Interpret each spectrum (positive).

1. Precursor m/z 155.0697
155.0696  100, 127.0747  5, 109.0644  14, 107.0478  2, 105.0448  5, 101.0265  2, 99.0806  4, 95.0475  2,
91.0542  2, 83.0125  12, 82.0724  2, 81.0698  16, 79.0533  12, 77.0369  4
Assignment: Ion C8H11O3+, likely [M+H]+ of C8H10O3; structure open. Class: Pyrans. RT 2.6 min.
Candidates for C8H10O3 [M+H]+, with the chance of each: 4-hydroxy-3,5,6-trimethyl-2H-pyran-2-one, Cc1oc(=O)c(C)c(O)c1C 0.30 | 3-hydroxy-2,5,6-trimethylpyran-4-one, Cc1oc(C)c(O)c(=O)c1C 0.06 | Marilactone, CCc1cc(O)c(C)c(=O)o1 0.04 | not listed 0.60
Assigned peaks: 79.0533 C6H7+ | 81.0698 C6H9+ | 83.0125 C4H3O2+ | 91.0542 C7H7+ | 99.0806 C6H11O+ | 109.0644 C7H9O+ | 127.0747 C7H11O2+ | 155.0696 C8H11O3+ (precursor)

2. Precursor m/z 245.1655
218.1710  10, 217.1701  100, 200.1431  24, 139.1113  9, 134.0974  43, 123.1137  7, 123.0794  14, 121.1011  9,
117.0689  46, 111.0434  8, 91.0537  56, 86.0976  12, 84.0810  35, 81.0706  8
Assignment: Ion C15H21N2O+, likely [M+H]+ of C15H20N2O; structure open. Class: Carboxylic acids and derivatives. RT 2.3 min.
Candidates for C15H20N2O [M+H]+, with the chance of each: Verruculotoxin, OC1=NC(Cc2ccccc2)CN2CCCCC12 0.35 | not listed 0.65
Assigned peaks: 81.0706 C6H9+ | 84.0810 C5H10N+ | 91.0537 C7H7+ | 117.0689 C9H9+ | 121.1011 C9H13+ | 139.1113 C9H15O+ | 200.1431 C14H18N+ | 217.1701 C14H21N2+

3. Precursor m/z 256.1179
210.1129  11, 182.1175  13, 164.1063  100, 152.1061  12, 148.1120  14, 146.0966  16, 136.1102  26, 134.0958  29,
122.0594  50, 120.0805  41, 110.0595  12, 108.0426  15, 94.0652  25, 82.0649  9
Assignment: Ion C12H18NO5+, likely [M+H]+ of C12H17NO5; structure open. RT 2.5 min.
Assigned peaks: 82.0649 C5H8N+ | 94.0652 C6H8N+ | 110.0595 C6H8NO+ | 120.0805 C8H10N+ | 122.0594 C7H8NO+ | 134.0958 C9H12N+ | 146.0966 C10H12N+ | 148.1120 C10H14N+ | 152.1061 C9H14NO+ | 164.1063 C10H14NO+ | 182.1175 C10H16NO2+ | 210.1129 C11H16NO3+

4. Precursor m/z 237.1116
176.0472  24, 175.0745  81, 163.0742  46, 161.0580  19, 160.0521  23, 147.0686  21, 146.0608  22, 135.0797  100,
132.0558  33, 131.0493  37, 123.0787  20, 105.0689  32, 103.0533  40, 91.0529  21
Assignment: Ion formula C13H17O4+; adduct and structure open. RT 3.3 min.
Assigned peaks: 103.0533 C8H7+ | 105.0689 C8H9+ | 131.0493 C9H7O+ | 132.0558 C9H8O+• | 135.0797 C9H11O+ | 160.0521 C10H8O2+• | 163.0742 C10H11O2+ | 175.0745 C11H11O2+ | 176.0472 C10H8O3+•

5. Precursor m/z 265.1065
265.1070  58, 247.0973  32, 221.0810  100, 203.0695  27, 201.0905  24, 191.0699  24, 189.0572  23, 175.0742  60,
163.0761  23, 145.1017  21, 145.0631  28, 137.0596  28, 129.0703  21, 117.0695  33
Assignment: Ion formula C14H17O5+; adduct and structure open. RT 3.0 min.
Assigned peaks: 117.0695 C9H9+ | 129.0703 C10H9+ | 145.1017 C11H13+ | 175.0742 C11H11O2+ | 191.0699 C11H11O3+ | 201.0905 C13H13O2+ | 203.0695 C12H11O3+ | 221.0810 C12H13O4+ | 247.0973 C14H15O4+ | 265.1070 C14H17O5+ (precursor)

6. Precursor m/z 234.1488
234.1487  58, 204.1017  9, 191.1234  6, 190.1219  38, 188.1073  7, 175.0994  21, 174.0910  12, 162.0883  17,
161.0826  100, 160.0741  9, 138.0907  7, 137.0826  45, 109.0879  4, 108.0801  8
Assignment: Ion formula C14H20NO2+; adduct and structure open. RT 2.9 min.
Assigned peaks: 108.0801 C7H10N+ | 137.0826 C8H11NO+• | 138.0907 C8H12NO+ | 161.0826 C10H11NO+• | 174.0910 C11H12NO+ | 175.0994 C11H13NO+• | 188.1073 C12H14NO+ | 190.1219 C12H16NO+ | 204.1017 C12H14NO2+ | 234.1487 C14H20NO2+ (precursor)

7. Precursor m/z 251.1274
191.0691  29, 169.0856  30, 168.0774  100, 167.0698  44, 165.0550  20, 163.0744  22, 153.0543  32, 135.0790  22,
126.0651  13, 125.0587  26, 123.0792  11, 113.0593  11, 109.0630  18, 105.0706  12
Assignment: Ion formula C14H19O4+; adduct and structure open. RT 3.4 min.
Assigned peaks: 113.0593 C6H9O2+ | 125.0587 C7H9O2+ | 153.0543 C8H9O3+ | 163.0744 C10H11O2+ | 165.0550 C9H9O3+ | 167.0698 C9H11O3+ | 168.0774 C9H12O3+• | 169.0856 C9H13O3+ | 191.0691 C11H11O3+

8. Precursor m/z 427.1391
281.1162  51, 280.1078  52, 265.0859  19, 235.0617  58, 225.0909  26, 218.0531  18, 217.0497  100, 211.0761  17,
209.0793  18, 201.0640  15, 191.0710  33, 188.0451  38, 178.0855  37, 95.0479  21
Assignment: Ion formula C23H23O8+; adduct and structure open. RT 3.5 min.
Assigned peaks: 95.0479 C6H7O+ | 209.0793 C11H13O4+ | 217.0497 C12H9O4+ | 225.0909 C15H13O2+ | 265.0859 C17H13O3+ | 280.1078 C18H16O3+• | 281.1162 C18H17O3+

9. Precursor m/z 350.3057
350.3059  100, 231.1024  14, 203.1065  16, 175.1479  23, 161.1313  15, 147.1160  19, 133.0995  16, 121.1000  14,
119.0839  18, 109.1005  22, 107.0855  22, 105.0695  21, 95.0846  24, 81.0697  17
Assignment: Ion formula C22H40NO2+; adduct and structure open. RT 3.6 min.
Candidates for C22H36O2 [M+NH4]+, with the chance of each: Ganaxolone, CC(=O)C1CCC2C3CCC4CC(C)(O)CCC4(C)C3CCC12C 0.30 | not listed 0.70
Assigned peaks: 81.0697 C6H9+ | 95.0846 C7H11+ | 105.0695 C8H9+ | 107.0855 C8H11+ | 109.1005 C8H13+ | 121.1000 C9H13+ | 147.1160 C11H15+ | 161.1313 C12H17+ | 175.1479 C13H19+ | 350.3059 C22H40NO2+ (precursor)

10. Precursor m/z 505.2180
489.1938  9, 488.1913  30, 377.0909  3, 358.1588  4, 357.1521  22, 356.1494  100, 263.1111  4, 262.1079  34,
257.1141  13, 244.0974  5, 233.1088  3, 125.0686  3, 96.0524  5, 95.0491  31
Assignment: Ion formula C25H33N2O9+; adduct and structure open. RT 3.4 min.
Assigned peaks: 95.0491 C6H7O+ | 244.0974 C14H14NO3+ | 257.1141 C11H17N2O5+ | 262.1079 C14H16NO4+ | 356.1494 C20H22NO5+ | 488.1913 C25H30NO9+

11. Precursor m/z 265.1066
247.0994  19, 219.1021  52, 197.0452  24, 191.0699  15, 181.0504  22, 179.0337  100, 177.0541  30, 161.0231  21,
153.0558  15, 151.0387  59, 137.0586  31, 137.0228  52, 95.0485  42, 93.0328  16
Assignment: Ion formula C14H17O5+; adduct and structure open. RT 3.5 min.
Assigned peaks: 93.0328 C6H5O+ | 95.0485 C6H7O+ | 137.0228 C7H5O3+ | 151.0387 C8H7O3+ | 161.0231 C9H5O3+ | 177.0541 C10H9O3+ | 179.0337 C9H7O4+ | 191.0699 C11H11O3+ | 219.1021 C13H15O3+

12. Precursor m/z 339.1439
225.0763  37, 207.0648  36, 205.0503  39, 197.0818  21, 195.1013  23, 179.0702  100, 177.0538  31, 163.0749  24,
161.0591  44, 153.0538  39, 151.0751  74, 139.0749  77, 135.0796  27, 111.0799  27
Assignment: Ion C17H23O7+, likely [M+H]+ of C17H22O7; structure open. RT 3.5 min.
Assigned peaks: 111.0799 C7H11O+ | 135.0796 C9H11O+ | 139.0749 C8H11O2+ | 151.0751 C9H11O2+ | 153.0538 C8H9O3+ | 161.0591 C10H9O2+ | 163.0749 C10H11O2+ | 177.0538 C10H9O3+ | 179.0702 C10H11O3+ | 195.1013 C11H15O3+ | 207.0648 C11H11O4+ | 225.0763 C11H13O5+

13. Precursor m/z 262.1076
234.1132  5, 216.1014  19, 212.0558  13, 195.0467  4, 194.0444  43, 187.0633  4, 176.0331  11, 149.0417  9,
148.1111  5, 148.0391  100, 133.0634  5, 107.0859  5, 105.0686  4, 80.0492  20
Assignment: Ion C14H16NO4+, likely [M+H]+ of C14H15NO4; structure open. RT 2.7 min.
Assigned peaks: 80.0492 C5H6N+ | 107.0859 C8H11+ | 148.0391 C8H6NO2+ | 148.1111 C10H14N+ | 176.0331 C9H6NO3+ | 194.0444 C9H8NO4+ | 216.1014 C13H14NO2+ | 234.1132 C13H16NO3+

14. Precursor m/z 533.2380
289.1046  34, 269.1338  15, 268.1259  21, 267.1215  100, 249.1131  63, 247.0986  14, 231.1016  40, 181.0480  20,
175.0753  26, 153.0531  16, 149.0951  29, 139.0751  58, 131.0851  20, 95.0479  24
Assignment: Ion formula C28H37O10+; adduct and structure open. RT 3.1 min.
Assigned peaks: 131.0851 C10H11+ | 139.0751 C8H11O2+ | 149.0951 C10H13O+ | 175.0753 C11H11O2+ | 231.1016 C14H15O3+ | 267.1215 C14H19O5+

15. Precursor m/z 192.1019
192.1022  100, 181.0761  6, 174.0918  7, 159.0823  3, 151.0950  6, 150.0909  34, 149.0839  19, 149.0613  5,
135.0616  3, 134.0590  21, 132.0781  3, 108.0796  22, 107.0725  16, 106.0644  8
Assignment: Ion formula C11H14NO2+; adduct and structure open. RT 2.4 min.
Assigned peaks: 106.0644 C7H8N+ | 107.0725 C7H9N+• | 108.0796 C7H10N+ | 134.0590 C8H8NO+ | 149.0839 C9H11NO+• | 150.0909 C9H12NO+ | 174.0918 C11H12NO+ | 192.1022 C11H14NO2+ (precursor)

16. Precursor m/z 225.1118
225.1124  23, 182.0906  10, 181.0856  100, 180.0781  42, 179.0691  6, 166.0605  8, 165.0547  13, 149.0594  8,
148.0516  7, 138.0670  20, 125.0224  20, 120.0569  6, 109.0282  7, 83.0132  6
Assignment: Ion formula C12H17O4+; adduct and structure open. RT 3.0 min.
Assigned peaks: 83.0132 C4H3O2+ | 109.0282 C6H5O2+ | 125.0224 C6H5O3+ | 138.0670 C8H10O2+• | 149.0594 C9H9O2+ | 165.0547 C9H9O3+ | 179.0691 C10H11O3+ | 180.0781 C10H12O3+• | 181.0856 C10H13O3+ | 225.1124 C12H17O4+ (precursor)

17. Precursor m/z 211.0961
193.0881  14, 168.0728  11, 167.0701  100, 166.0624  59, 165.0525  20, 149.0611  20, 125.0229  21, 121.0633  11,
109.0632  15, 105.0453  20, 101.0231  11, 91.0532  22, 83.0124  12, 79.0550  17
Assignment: Ion formula C11H15O4+; adduct and structure open. RT 2.8 min.
Assigned peaks: 79.0550 C6H7+ | 83.0124 C4H3O2+ | 91.0532 C7H7+ | 101.0231 C4H5O3+ | 125.0229 C6H5O3+ | 166.0624 C9H10O3+• | 167.0701 C9H11O3+

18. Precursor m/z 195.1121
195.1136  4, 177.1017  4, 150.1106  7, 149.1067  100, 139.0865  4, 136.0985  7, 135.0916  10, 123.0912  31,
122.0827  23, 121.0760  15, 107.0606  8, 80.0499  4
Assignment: Level 3: related to the [M+H]+ ion of 2-Hydroxy-N-phenylpropanamide, CC(O)C(=O)Nc1ccccc1, with +CH3N (+29.0265 Da). Formula C10H14N2O2, [M+H]+. The formula is firmer than the structure. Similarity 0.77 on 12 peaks. RT 2.6 min.
Assigned peaks: 121.0760 C7H9N2+ | 122.0827 C7H10N2+• | 135.0916 C8H11N2+ | 149.1067 C9H13N2+ | 177.1017 C10H13N2O+ | 195.1136 C10H15N2O2+ (precursor)

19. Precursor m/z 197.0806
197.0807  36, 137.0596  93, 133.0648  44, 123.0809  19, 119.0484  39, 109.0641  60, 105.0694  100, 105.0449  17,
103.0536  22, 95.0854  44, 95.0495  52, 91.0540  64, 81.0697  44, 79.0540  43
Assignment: Ion C10H13O4+, likely [M+H]+ of C10H12O4; structure open. RT 2.6 min.
Candidates for C10H12O4 [M+H]+, with the chance of each: 4-(2-methyl-6-oxopyran-3-yl)butanoic acid, Cc1oc(=O)ccc1CCCC(=O)O 0.07 | 5-methyl-5-[(E)-(2-oxooxolan-3-ylidene)methyl]oxolan-2-one, CC1(C=C2CCOC2=O)CCC(=O)O1 0.04 | not listed 0.89
Assigned peaks: 79.0540 C6H7+ | 81.0697 C6H9+ | 91.0540 C7H7+ | 95.0495 C6H7O+ | 95.0854 C7H11+ | 103.0536 C8H7+ | 105.0694 C8H9+ | 109.0641 C7H9O+ | 119.0484 C8H7O+ | 133.0648 C9H9O+ | 197.0807 C10H13O4+ (precursor)

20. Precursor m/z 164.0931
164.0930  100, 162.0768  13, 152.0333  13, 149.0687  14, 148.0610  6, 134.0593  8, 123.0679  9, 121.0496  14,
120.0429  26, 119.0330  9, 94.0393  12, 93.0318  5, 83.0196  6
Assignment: Ion formula C7H10N5+; adduct and structure open. RT 0.4 min.
Assigned peaks: 93.0318 C4H3N3+• | 94.0393 C4H4N3+ | 120.0429 C5H4N4+• | 134.0593 C6H6N4+• | 148.0610 C6H6N5+ | 149.0687 C6H7N5+• | 164.0930 C7H10N5+ (precursor)

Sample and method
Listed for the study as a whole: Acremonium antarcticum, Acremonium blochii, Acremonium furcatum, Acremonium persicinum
Acquired on: impact HD
Preparation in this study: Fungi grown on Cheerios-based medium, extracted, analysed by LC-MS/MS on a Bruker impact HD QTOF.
This injection: medium: Cheerios-based medium; method: LC-MS/MS, Bruker impact HD
Dataset: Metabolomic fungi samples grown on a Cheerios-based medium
